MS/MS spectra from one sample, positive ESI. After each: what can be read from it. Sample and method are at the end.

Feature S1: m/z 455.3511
strong (>30%): 455.353 [C30H47O3+ (precursor)] 107.085 [C8H11+] 95.085 [C7H11+] 121.101 [C9H13+] 109.101 [C8H13+] 437.341 [C30H45O2+] 81.070 [C6H9+] 93.070 [C7H9+] 83.086 [C6H11+] 137.132 [C10H17+] 145.101 [C11H13+] 119.085 [C9H11+] 121.065 [C8H9O+] 147.117 [C11H15+]
medium (5-30%): 89.060 201.127 [C14H17O+] 135.117 [C10H15+] 97.101 [C7H13+] 105.070 [C8H9+] 133.101 [C10H13+] 173.132 [C13H17+] 173.096 [C12H13O+] 215.143 [C15H19O+] 253.196 135.080 [C9H11O+] 213.128 [C15H17O+] 199.148 [C15H19+] 159.117 [C12H15+] 123.117 [C9H15+] 159.081 185.132 [C14H17+] 131.086 [C10H11+] 327.231 275.164 123.080 339.232
Call: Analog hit: Ergosterol peroxide | CC(C)C(C)C=CC(C)C1CCC2C1(C)CCC1C23C=CC2(CC(O)CCC12C)OO3 | [M+H]+ | delta +26.0157 | +C2H2. (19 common, 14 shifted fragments) So [M+H]+ of C30H46O3. The formula is firmer than the structure. It comes off at 405 s.

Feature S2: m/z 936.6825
strong (>30%): 89.060 [C4H9O2+]
medium (5-30%): 133.086 [C6H13O3+] 85.101 [C6H13+] 87.044 [C4H7O2+] 117.091 [C6H13O2+] 177.112 [C8H17O4+] 113.060 [C6H9O2+] 257.247 [C16H33O2+]
weak (<5%): 83.086 [C6H11+] 97.101 [C7H13+] 85.065 161.117 103.076 99.117 169.195 221.137 567.735 131.070
Call: Ion C46H98NO17+, likely [M+NH4]+ of C46H94O17; structure open. It comes off at 408 s.
Possible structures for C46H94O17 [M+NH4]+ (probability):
CCCCCCCCCCOCC(C)OCC(C)OCC(C)OCC(C)OCCOCCOCCOCCOCCOCCOCCOCCOCCOCCOCCOCCO (in silico) (16%)
other (84%)

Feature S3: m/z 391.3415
strong (>30%): 89.060
medium (5-30%): 133.086 85.101 [C6H13+] 195.122 [C8H19O5+] 149.023 391.338 [C22H47O5+ (precursor)]
weak (<5%): 107.070 [C4H11O3+] 177.112 151.097 83.085 97.101
Call: Composition C22H47O5+; not identified further. Class: Organooxygen compounds. It comes off at 411 s.

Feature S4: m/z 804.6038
strong (>30%): 89.060 [C4H9O2+] 85.101 [C6H13+]
medium (5-30%): 133.086 [C6H13O3+] 117.091 [C6H13O2+] 87.044 [C4H7O2+] 177.112 [C8H17O4+] 257.247 [C16H33O2+] 97.101 [C7H13+]
weak (<5%): 111.117 [C8H15+] 99.117 [C7H15+] 161.117 [C8H17O3+] 83.086 301.274 129.091 131.070 804.608 [C40H86NO14+ (precursor)] 169.195 113.132 213.221 113.060 85.065
Call: Ion C40H86NO14+, likely [M+NH4]+ of C40H82O14; structure open. It comes off at 412 s.
Possible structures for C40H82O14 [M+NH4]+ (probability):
CCCCCCCCCCCCCCOCCOCCOCCOCCOCCOCCOCCOCCOCCOCCOCCOCCOCCO (49%)
other (51%)

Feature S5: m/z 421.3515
strong (>30%): 89.060 85.101 [C6H13+]
medium (5-30%): 133.086 177.112 87.044 [C4H7O2+] 97.101 [C7H13+]
weak (<5%): 257.247 117.091 [C6H13O2+] 83.086 [C6H11+] 99.117 [C7H15+] 111.117 [C8H15+] 131.107 [C7H15O2+] 103.075 [C5H11O2+] 107.070 87.081 [C5H11O+]
Call: Level 3: related to the [M+H]+ ion of Laureth-5, CCCCCCCCCCCCOCCOCCOCCOCCOCCO, with +CH2 (+14.0157 Da). (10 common, 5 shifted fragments) Formula C23H48O6, [M+H]+. Suggests one more CH2 (methylated form or homolog). The formula is firmer than the structure. It comes off at 413 s.

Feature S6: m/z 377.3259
strong (>30%): 89.060 85.101 [C6H13+]
medium (5-30%): 133.086 97.101 [C7H13+] 87.044 [C4H7O2+] 83.086 [C6H11+] 117.091 [C6H13O2+] 99.117 [C7H15+] 111.117 [C8H15+] 103.075 [C5H11O2+] 169.195 [C12H25+] 113.132 [C8H17+]
weak (<5%): 377.327 [C21H45O5+ (precursor)] 213.221 151.096 [C6H15O4+] 107.070 191.128 87.080 [C5H11O+] 301.273 195.122 [C8H19O5+] 257.247
Call: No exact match. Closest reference: Laureth-5, CCCCCCCCCCCCOCCOCCOCCOCCOCCO ([M+H]+ 407.3367), shifted by -30.0106 (-CH2O). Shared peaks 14, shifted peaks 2. Ion C21H45O5+, neutral C21H44O5. The link is tentative. It comes off at 414 s.

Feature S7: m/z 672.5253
strong (>30%): 89.060 [C4H9O2+] 85.101 [C6H13+]
medium (5-30%): 117.091 [C6H13O2+] 133.086 [C6H13O3+] 87.044 [C4H7O2+] 177.112 [C8H17O4+] 97.101 [C7H13+] 257.247 [C16H33O2+] 99.117 [C7H15+] 111.117 [C8H15+]
weak (<5%): 301.274 [C18H37O3+] 83.086 [C6H11+] 161.117 113.132 169.195 131.107 129.091 213.221 85.065
Call: Ion C34H74NO11+, likely [M+NH4]+ of C34H70O11; structure open. It comes off at 418 s.

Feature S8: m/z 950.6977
strong (>30%): 89.060 [C4H9O2+] 85.101 [C6H13+]
medium (5-30%): 133.086 [C6H13O3+] 87.044 [C4H7O2+] 117.091 [C6H13O2+] 177.112 [C8H17O4+] 97.101 [C7H13+] 257.248 [C16H33O2+]
weak (<5%): 129.091 111.117 113.060 99.117 83.086 161.117 169.195 85.065 301.274 131.070 113.132
Call: Ion C47H100NO17+, likely [M+NH4]+ of C47H96O17; structure open. It comes off at 418 s.
Possible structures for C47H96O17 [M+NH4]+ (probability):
CCCCCCCCCCCCCCCOCCOCCOCCOCCOCCOCCOCCOCCOCCOCCOCCOCCOCCOCCOCCOCCO (29%)
other (71%)

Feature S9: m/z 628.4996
strong (>30%): 89.060 [C4H9O2+] 85.101 [C6H13+]
medium (5-30%): 133.086 [C6H13O3+] 117.091 [C6H13O2+] 87.044 [C4H7O2+] 257.247 [C16H33O2+] 177.112 [C8H17O4+] 97.101 [C7H13+] 301.273 [C18H37O3+] 111.117 [C8H15+] 99.117 [C7H15+]
weak (<5%): 213.221 [C14H29O+] 83.086 [C6H11+] 169.195 [C12H25+] 161.117 113.132 131.106 221.138 129.091 87.080 135.101
Call: Composition C32H70NO10+; not identified further. Class: Organooxygen compounds. It comes off at 419 s.

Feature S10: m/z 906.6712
strong (>30%): 89.060 [C4H9O2+] 85.101 [C6H13+]
medium (5-30%): 133.086 [C6H13O3+] 117.091 [C6H13O2+] 87.044 [C4H7O2+] 177.112 [C8H17O4+] 257.248 [C16H33O2+] 97.101 [C7H13+]
weak (<5%): 129.091 [C7H13O2+] 301.273 [C18H37O3+] 111.117 [C8H15+] 83.086 [C6H11+] 161.117 [C8H17O3+] 99.117 113.060 906.670 [C45H96NO16+ (precursor)] 131.070 113.132 213.222 809.554 169.195 85.065
Call: Ion C45H96NO16+, likely [M+NH4]+ of C45H92O16; structure open. It comes off at 421 s.
Possible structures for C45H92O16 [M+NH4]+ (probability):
CCCCCCCCCCCCCCCOCCOCCOCCOCCOCCOCCOCCOCCOCCOCCOCCOCCOCCOCCOCCO (22%)
other (78%)

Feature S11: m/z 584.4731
strong (>30%): 89.060 [C4H9O2+] 85.101 [C6H13+]
medium (5-30%): 133.086 [C6H13O3+] 117.091 [C6H13O2+] 257.247 [C16H33O2+] 177.112 [C8H17O4+] 87.044 [C4H7O2+] 97.101 [C7H13+] 301.273 [C18H37O3+] 99.117 [C7H15+] 111.117 [C8H15+]
weak (<5%): 83.086 [C6H11+] 131.107 [C7H15O2+] 169.195 [C12H25+] 213.221 113.132 161.117 567.443 87.080
Call: Composition C30H66NO9+; not identified further. It comes off at 422 s.

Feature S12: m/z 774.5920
strong (>30%): 89.060 [C4H9O2+] 85.101 [C6H13+]
medium (5-30%): 117.091 [C6H13O2+] 133.086 [C6H13O3+] 87.044 [C4H7O2+] 177.112 [C8H17O4+] 97.101 [C7H13+] 257.247 [C16H33O2+]
weak (<5%): 83.086 [C6H11+] 677.477 111.117 161.117 99.117 301.274 213.221 131.107 129.091 774.589 [C39H84NO13+ (precursor)] 113.060 103.075 107.070
Call: Ion C39H84NO13+, likely [M+NH4]+ of C39H80O13; structure open. Class: Organooxygen compounds. It comes off at 424 s.
Possible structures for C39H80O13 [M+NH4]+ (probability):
CCCCCCCCCCCCCCCOCCOCCOCCOCCOCCOCCOCCOCCOCCOCCOCCOCCO (49%)
other (51%)

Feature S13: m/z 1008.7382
strong (>30%): 89.060 [C4H9O2+] 85.101 [C6H13+]
medium (5-30%): 117.091 [C6H13O2+] 133.086 [C6H13O3+] 87.044 [C4H7O2+] 177.112 [C8H17O4+] 257.247 [C16H33O2+] 97.101 [C7H13+]
weak (<5%): 161.117 [C8H17O3+] 301.274 [C18H37O3+] 99.117 [C7H15+] 111.117 [C8H15+] 129.091 [C7H13O2+] 83.086 113.060 131.070 213.221 85.065 169.195 113.132
Call: Ion C50H106NO18+, likely [M+NH4]+ of C50H102O18; structure open. It comes off at 430 s.
Possible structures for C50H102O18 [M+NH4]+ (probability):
CCCCCCCCCCCCCCCCOCCOCCOCCOCCOCCOCCOCCOCCOCCOCCOCCOCCOCCOCCOCCOCCOCCO (53%)
other (47%)

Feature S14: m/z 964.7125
strong (>30%): 89.060 [C4H9O2+] 85.101 [C6H13+]
medium (5-30%): 117.091 [C6H13O2+] 133.086 [C6H13O3+] 87.044 [C4H7O2+] 177.112 [C8H17O4+] 97.101 [C7H13+] 257.247 [C16H33O2+]
weak (<5%): 111.117 [C8H15+] 161.117 [C8H17O3+] 301.273 [C18H37O3+] 99.117 113.060 83.086 129.091 131.070 169.195 85.065 113.132 131.106 213.221 107.070
Call: Ion C48H102NO17+, likely [M+NH4]+ of C48H98O17; structure open. It comes off at 431 s.
Possible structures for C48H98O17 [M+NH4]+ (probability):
CCCCCCCCCCCCCCCCOCCOCCOCCOCCOCCOCCOCCOCCOCCOCCOCCOCCOCCOCCOCCOCCO (30%)
other (70%)

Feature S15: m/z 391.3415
strong (>30%): 89.060
medium (5-30%): 85.101 [C6H13+] 87.044 [C4H7O2+] 131.107 [C7H15O2+] 97.101 [C7H13+]
weak (<5%): 257.247 [C16H33O2+] 315.289 111.117 83.086 147.101 87.080
Call: Ion C22H47O5+, likely [M+H]+ of C22H46O5; structure open. It comes off at 435 s.
Possible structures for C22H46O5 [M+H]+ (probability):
CCCCCCCCCCCCOCCOCCOCC(C)OCC(C)O (in silico) (13%)
CCCCCCCCCCCCOCC(C)OCC(C)OCCOCCO (11%)
other (76%)

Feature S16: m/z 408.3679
strong (>30%): 89.060
medium (5-30%): 85.101 [C6H13+] 257.247 391.342 [C22H47O5+] 131.107 [C7H15O2+] 315.289 [C19H39O3+] 87.044 [C4H7O2+] 97.101 [C7H13+]
weak (<5%): 147.101 111.117 83.086 99.117 107.070
Call: Ion C22H50NO5+, likely [M+NH4]+ of C22H46O5; structure open. It comes off at 435 s.
Possible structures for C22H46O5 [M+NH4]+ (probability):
CCCCCCCCCCCCOCCOCCOCC(C)OCC(C)O (in silico) (5%)
2-[2-[2-(2-tetradecoxyethoxy)ethoxy]ethoxy]ethanol, CCCCCCCCCCCCCCOCCOCCOCCOCCO (5%)
other (90%)

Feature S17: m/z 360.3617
strong (>30%): 360.362 [C25H46N+ (precursor)] 91.054 [C7H7+] 268.300 [C18H38N+]
medium (5-30%): 119.085 [C9H11+]
weak (<5%): 240.269
Call: [M]+ of C25H46N: Cetalkonium, CCCCCCCCCCCCCCCC[N+](C)(C)Cc1ccccc1, or an isomer much like it. It comes off at 435 s.
Possible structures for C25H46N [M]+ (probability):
Cetalkonium, CCCCCCCCCCCCCCCC[N+](C)(C)Cc1ccccc1 (97%)
other (3%)

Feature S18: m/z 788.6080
strong (>30%): 89.060 [C4H9O2+] 85.101 [C6H13+]
medium (5-30%): 117.091 [C6H13O2+] 133.086 [C6H13O3+] 257.247 [C16H33O2+] 87.044 [C4H7O2+] 177.112 [C8H17O4+] 97.101 [C7H13+] 301.274 [C18H37O3+] 111.117 [C8H15+] 161.117 [C8H17O3+] 99.117 [C7H15+] 213.221 [C14H29O+] 83.086 [C6H11+] 169.195 [C12H25+] 113.132 [C8H17+]
weak (<5%): 131.107 221.138 175.133 129.091 788.608 [C40H86NO13+ (precursor)] 131.070 175.096
Call: Ion C40H86NO13+, likely [M+NH4]+ of C40H82O13; structure open. It comes off at 443 s.

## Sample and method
Source given for the study: Homo sapiens
Instrument: Q Exactive
Material: surface swab
Setting: house
Extract: ethanol
Title: Homechem LCMS data
Accession: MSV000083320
